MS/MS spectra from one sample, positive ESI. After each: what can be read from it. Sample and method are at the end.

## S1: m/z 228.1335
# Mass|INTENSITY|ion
84.081|1000|C5H10N+ loss of C5H8N2O3
96.081|112|C6H10N+ loss of C4H8N2O3
99.055|116|C4H7N2O+ loss of C6H11NO2
122.060|149|C7H8NO+ loss of C3H10N2O2
124.076|206|C7H10NO+ loss of C3H8N2O2
128.070|192|C6H10NO2+ loss of C4H8N2O
130.086|573|C6H12NO2+ loss of C4H6N2O
148.076|87|C9H10NO+ loss of CH8N2O2
150.091|75|C9H12NO+ loss of CH6N2O2
153.091|195|C9H13O2+ loss of CH5N3O
164.107|84|
165.102|665|C9H13N2O+ loss of CH5NO2
167.118|244|C9H15N2O+ loss of CH3NO2
183.113|94|C9H15N2O2+ loss of CH3NO
192.102|105|
210.112|130|
211.107|103|C10H15N2O3+ loss of NH3
228.135|318|precursor
What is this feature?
The ion is C10H18N3O3+. Elutes at 210 s.

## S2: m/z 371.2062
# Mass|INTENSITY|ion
84.081|169|C5H10N+
86.096|72|C5H12N+
110.096|59|C7H12N+
124.076|55|C7H10NO+
127.123|60|C7H15N2+
128.071|55|C6H10NO2+
128.107|487|C7H14NO+
130.086|116|C6H12NO2+
140.071|92|C7H10NO2+
156.081|1000|C11H10N+
165.102|123|C9H13N2O+
167.118|68|C9H15N2O+
199.108|207|C9H15N2O3+ loss of C11H12N2
208.076|124|C14H10NO+ loss of C6H17N3O2
211.107|422|C10H15N2O3+ loss of C10H12N2
228.134|312|C10H18N3O3+ loss of C10H9N
291.149|141|C19H19N2O+ loss of CH8N2O2
354.181|683|C20H24N3O3+ loss of NH3
Annotation?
C20H27N4O3+; most likely C20H26N4O3 as [M+H]+. No structure assigned. Elutes at 210 s.

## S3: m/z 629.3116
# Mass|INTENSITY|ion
86.096|1000|C5H12N+
102.055|64|C4H8NO2+
147.076|103|C5H11N2O3+
152.107|148|C9H14NO+
180.102|83|C10H14NO2+
198.112|233|C10H16NO3+
215.139|202|C10H19N2O3+
225.123|150|C11H17N2O3+
238.082|91|C10H12N3O4+
243.134|551|C11H19N2O4+
255.134|73|C12H19N2O4+
256.093|167|C10H14N3O5+
274.104|91|C10H16N3O6+
323.170|69|
324.155|112|C15H22N3O5+
328.223|126|C16H30N3O4+
341.182|70|
342.166|146|C15H24N3O6+
What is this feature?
C27H45N6O11+; most likely C27H44N6O11 as [M+H]+. No structure assigned. Elutes at 210 s.

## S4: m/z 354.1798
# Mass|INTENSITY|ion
58.065|170|C3H8N+
70.065|140|C4H8N+
84.081|631|C5H10N+
96.081|132|C6H10N+
110.096|216|C7H12N+
128.070|129|C6H10NO2+
130.086|231|C6H12NO2+
140.071|153|C7H10NO2+
156.081|1000|C11H10N+ loss of C9H14N2O3
165.102|308|C9H13N2O+ loss of C11H11NO2
198.091|110|C13H12NO+ loss of C7H12N2O2
199.107|115|C9H15N2O3+ loss of C11H9N
208.076|444|C14H10NO+ loss of C6H14N2O2
211.107|628|C10H15N2O3+ loss of C10H9N
225.103|137|C14H13N2O+ loss of C6H11NO2
291.149|556|C19H19N2O+ loss of CH5NO2
334.133|125|
354.181|334|precursor
What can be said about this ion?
Best ion formula, uncertain: C20H24N3O3+. Elutes at 210 s.

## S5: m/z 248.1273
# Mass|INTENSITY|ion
71.049|43|C4H7O+ loss of C10H11NO2
91.054|170|C7H7+ loss of C7H11NO3
112.076|1000|C6H10NO+ loss of C8H8O2
113.060|65|C6H9O2+ loss of C8H9NO
120.081|52|C8H10N+ loss of C6H8O3
130.086|286|C6H12NO2+ loss of C8H6O
136.076|82|C8H10NO+ loss of C6H8O2
230.117|76|C14H16NO2+ loss of H2O
248.128|213|precursor
What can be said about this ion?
The ion is C14H18NO3+. Elutes at 210 s.

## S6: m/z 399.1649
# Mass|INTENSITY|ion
125.071|163|C6H9N2O+
153.066|150|C7H9N2O2+
159.092|42|C10H11N2+
195.076|1000|C9H11N2O3+
335.150|78|C19H19N4O2+ loss of CH2O2 + H2O
353.160|69|C19H21N4O3+ loss of CH2O2
What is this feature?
C20H23N4O5+; most likely C20H22N4O5 as [M+H]+. No structure assigned. Likely class: Carboxylic acids and derivatives. Elutes at 214 s.
Possible structures for C20H22N4O5 [M+H]+ (probability): 21% O=C(CC1NC(=O)C2CCCN2C1=O)NC(Cc1c[nH]c2ccccc12)C(=O)O (in silico) | 79% none of these

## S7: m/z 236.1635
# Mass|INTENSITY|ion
190.159|202|C13H20N+ loss of CH2O2
218.154|485|C14H20NO+ loss of H2O
236.164|1000|precursor
Identity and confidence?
The ion is C14H22NO2+. Elutes at 214 s.

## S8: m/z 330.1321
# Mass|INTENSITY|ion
107.049|407|C7H7O+
124.076|134|C7H10NO+
126.022|55|
136.076|1000|C8H10NO+ loss of C10H10O4
156.048|49|
165.055|611|C9H9O3+ loss of C9H11NO2
182.081|579|C9H12NO3+ loss of C9H8O2
205.109|167|C12H15NO2+•
206.117|314|C12H16NO2+ loss of C6H4O3
207.121|94|
282.145|93|
283.148|72|
284.129|81|C17H18NO3+ loss of CH2O2
312.252|77|
Identity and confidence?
C18H20NO5+; most likely C18H19NO5 as [M+H]+. No structure assigned. Elutes at 216 s.
Possible structures for C18H19NO5 [M+H]+ (probability): 15% O=C(CCc1ccc(O)cc1)NC(Cc1ccc(O)cc1)C(=O)O (in silico) | 85% none of these

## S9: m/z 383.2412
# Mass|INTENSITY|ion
119.085|92|C9H11+
133.101|97|C10H13+
135.117|205|C10H15+
145.101|112|C11H13+
147.117|400|C11H15+
161.096|90|C11H13O+
180.102|108|
251.179|388|C19H23+ loss of C2H12O6
269.189|962|C19H25O+ loss of C2H10O5
275.179|85|
281.190|135|C20H25O+ loss of CH10O5
287.200|241|C19H27O2+ loss of C2H8O4
293.189|233|C21H25O+ loss of H10O5
299.200|78|C20H27O2+ loss of CH8O4
311.200|503|C21H27O2+ loss of H8O4
329.210|1000|C21H29O3+ loss of 3 H2O
347.221|722|C21H31O4+ loss of 2 H2O
365.232|140|C21H33O5+ loss of H2O
Annotation?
The ion is C21H35O6+. Elutes at 217 s.

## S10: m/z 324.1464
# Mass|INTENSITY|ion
95.085|40|C7H11+
121.101|63|C9H13+
126.022|1000|C2H8NO3S+ loss of C11H18O3
135.117|228|C10H15+ loss of C3H11NO6S
145.101|52|C11H13+ loss of C2H13NO6S
153.127|207|C10H17O+ loss of C3H9NO5S
163.112|129|C11H15O+ loss of C2H11NO5S
181.122|59|C11H17O2+ loss of C2H9NO4S
260.132|56|C12H22NO3S+ loss of CH2O2 + H2O
278.142|350|C12H24NO4S+ loss of CH2O2
288.126|466|C13H22NO4S+ loss of 2 H2O
306.136|50|C13H24NO5S+ loss of H2O
Which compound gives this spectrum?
C13H26NO6S+; most likely C13H25NO6S as [M+H]+. No structure assigned. Likely class: Fatty Acyls. Elutes at 217 s.
Possible structures for C13H25NO6S [M+H]+ (probability): 18% O=C(O)CCCCCCCCCC(=O)NCCS(=O)(=O)O (in silico) | 82% none of these

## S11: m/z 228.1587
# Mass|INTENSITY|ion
95.085|29|C7H11+ loss of C5H11NO3
113.964|46|
124.076|427|C7H10NO+ loss of C5H12O2
138.128|41|C9H16N+ loss of C3H6O3
164.107|188|C10H14NO+ loss of C2H8O2
164.984|83|
188.000|26|
192.102|257|
209.060|40|
210.113|271|
210.149|642|C12H20NO2+ loss of H2O
228.159|1000|precursor
Annotation?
The ion is C12H22NO3+. Elutes at 218 s.

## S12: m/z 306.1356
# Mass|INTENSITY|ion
69.070|71|C5H9+
81.070|59|C6H9+
93.070|68|C7H9+
95.085|41|C7H11+
97.065|42|C6H9O+
107.085|79|C8H11+ loss of C5H13NO5S
126.022|721|C2H8NO3S+ loss of C11H16O2
135.117|241|C10H15+ loss of C3H9NO5S
152.143|243|C10H18N+ loss of C3H6O5S
153.128|74|C10H17O+ loss of C3H7NO4S
180.102|123|C10H14NO2+ loss of C3H10O3S
181.105|57|
198.149|215|C11H20NO2+ loss of C2H4O3S
224.164|148|C13H22NO2+ loss of H2O3S
242.175|60|C13H24NO3+ loss of O2S
260.131|427|C12H22NO3S+ loss of CH2O2
288.126|1000|C13H22NO4S+ loss of H2O
Annotation?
The ion is C13H24NO5S+. Elutes at 219 s.

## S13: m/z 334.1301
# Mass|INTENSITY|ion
79.054|47|C6H7+
95.049|48|C6H7O+
97.065|62|C6H9O+
107.049|218|C7H7O+
111.044|65|C6H7O2+
121.101|43|C9H13+
126.022|1000|C2H8NO3S+
131.085|135|C10H11+
135.117|46|C10H15+ loss of C4H9NO6S
145.101|310|C11H13+ loss of C3H11NO6S
149.096|128|C10H13O+ loss of C4H11NO5S
155.085|111|C12H11+ loss of C2H13NO6S
163.112|184|C11H15O+ loss of C3H9NO5S
173.096|372|C12H13O+ loss of C2H11NO5S
191.106|778|C12H15O2+ loss of C2H9NO4S
316.121|73|C14H22NO5S+ loss of H2O
Identity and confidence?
C14H24NO6S+; most likely C14H23NO6S as [M+H]+. No structure assigned. Elutes at 220 s.

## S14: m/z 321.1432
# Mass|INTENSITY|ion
243.113|120|C14H15N2O2+ loss of C2H6O3
257.128|105|C15H17N2O2+ loss of CH2O2 + H2O
258.112|243|C15H16NO3+ loss of CH5NO2
285.123|1000|C16H17N2O3+ loss of 2 H2O
What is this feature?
C16H21N2O5+; most likely C16H20N2O5 as [M+H]+. No structure assigned. Elutes at 223 s.

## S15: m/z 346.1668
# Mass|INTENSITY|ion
71.086|264|C5H11+
95.086|115|C7H11+
99.080|316|C6H11O+
119.086|101|C9H11+
123.080|210|C8H11O+
126.022|633|C2H8NO3S+
175.148|145|C13H19+ loss of C3H9NO5S
177.127|511|C12H17O+ loss of C4H11NO4S
179.143|100|C12H19O+ loss of C4H9NO4S
193.159|498|C13H21O+ loss of C3H7NO4S
203.143|110|C14H19O+ loss of C2H9NO4S
204.068|91|C8H14NO3S+ loss of C8H14O2
220.064|241|C8H14NO4S+ loss of C8H14O
221.153|1000|C14H21O2+ loss of C2H7NO3S
232.063|286|C9H14NO4S+ loss of C7H14O
248.095|172|C10H18NO4S+ loss of C6H10O
286.155|96|
328.157|92|C16H26NO4S+ loss of H2O
Annotation?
The ion is C16H28NO5S+. Elutes at 223 s.

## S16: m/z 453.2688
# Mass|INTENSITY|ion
109.076|52|C6H9N2+
124.087|58|C6H10N3+
126.103|45|C6H12N3+
153.066|31|C7H9N2O2+
162.102|32|C9H12N3+
170.092|383|C7H12N3O2+
180.113|57|C9H14N3O+
197.140|97|C9H17N4O+
206.092|136|C10H12N3O2+
224.103|114|C10H14N3O3+
231.159|24|C12H23O4+
241.129|500|C10H17N4O3+
284.185|26|C15H26NO4+ loss of C7H11N3O2
391.269|31|C21H35N4O3+ loss of CH2O3
409.281|40|C21H37N4O4+ loss of CO2
435.260|118|C22H35N4O5+ loss of H2O
453.270|1000|precursor
What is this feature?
C22H37N4O6+; most likely C22H36N4O6 as [M+H]+. No structure assigned. Elutes at 224 s.
Possible structures for C22H36N4O6 [M+H]+ (probability): 22% Cn1cncc1CC(NC(=O)CCNC(=O)CCCCCCCCCCC(=O)O)C(=O)O (in silico) | 78% none of these

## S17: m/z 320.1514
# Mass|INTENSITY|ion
55.055|106|C4H7+
81.070|135|C6H9+
83.086|99|C6H11+
85.028|108|C4H5O2+
93.070|222|C7H9+
95.086|154|C7H11+
97.101|120|C7H13+
107.085|122|C8H11+
111.044|273|C6H7O2+
125.060|105|C7H9O2+ loss of C7H17NO3S
126.022|1000|C2H8NO3S+ loss of C12H18O2
135.117|564|C10H15+ loss of C4H11NO5S
149.133|160|C11H17+ loss of C3H9NO5S
159.117|174|C12H15+ loss of C2H11NO5S
177.127|293|C12H17O+ loss of C2H9NO4S
195.138|112|C12H19O2+ loss of C2H7NO3S
218.048|121|C8H12NO4S+ loss of C6H14O
302.142|153|C14H24NO4S+ loss of H2O
Which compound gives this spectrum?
The ion is C14H26NO5S+. Elutes at 225 s.

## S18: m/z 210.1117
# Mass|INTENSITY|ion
123.080|49|C8H11O+ loss of C3H5NO2
124.076|1000|C7H10NO+ loss of C4H6O2
135.023|90|
164.107|235|C10H14NO+ loss of CH2O2
165.091|77|C10H13O2+ loss of CH3NO
168.102|43|C9H14NO2+ loss of C2H2O
173.039|43|
192.102|179|C11H14NO2+ loss of H2O
210.112|351|precursor
Best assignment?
The ion is C11H16NO3+. Elutes at 228 s.

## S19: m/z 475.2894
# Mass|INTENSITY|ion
70.065|614|C4H8N+
72.081|109|C4H10N+
120.081|196|C8H10N+
206.081|138|C11H12NO3+
219.149|144|C13H19N2O+
229.155|1000|C11H21N2O3+
What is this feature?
The ion is C25H39N4O5+. Elutes at 228 s.

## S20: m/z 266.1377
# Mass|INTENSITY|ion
57.070|197|C4H9+
67.054|95|C5H7+ loss of C9H13NO4
71.086|106|C5H11+ loss of C9H9NO4
72.081|709|C4H10N+ loss of C10H10O4
81.070|148|C6H9+ loss of C8H11NO4
85.065|154|C5H9O+ loss of C9H11NO3
95.085|93|C7H11+ loss of C7H9NO4
99.080|100|C6H11O+ loss of C8H9NO3
107.049|515|C7H7O+ loss of C7H13NO3
118.086|548|C5H12NO2+ loss of C9H8O2
131.086|111|C10H11+ loss of C4H9NO4
136.076|1000|C8H10NO+ loss of C6H10O3
149.096|105|C10H13O+ loss of C4H7NO3
151.112|205|C10H15O+ loss of C4H5NO3
165.055|718|C9H9O3+ loss of C5H11NO
181.013|137|
182.081|816|C9H12NO3+ loss of C5H8O
247.169|138|
What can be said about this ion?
The ion is C14H20NO4+. Elutes at 228 s.

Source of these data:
Species: Panthera tigris
Instrument: Q Exactive
Study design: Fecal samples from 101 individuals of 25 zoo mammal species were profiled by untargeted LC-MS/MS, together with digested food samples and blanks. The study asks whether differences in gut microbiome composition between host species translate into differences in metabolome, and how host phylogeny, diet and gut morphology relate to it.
Extract: 50% methanol
Material: feces
Method: LC-MS/MS, Q Exactive, DDA
Title: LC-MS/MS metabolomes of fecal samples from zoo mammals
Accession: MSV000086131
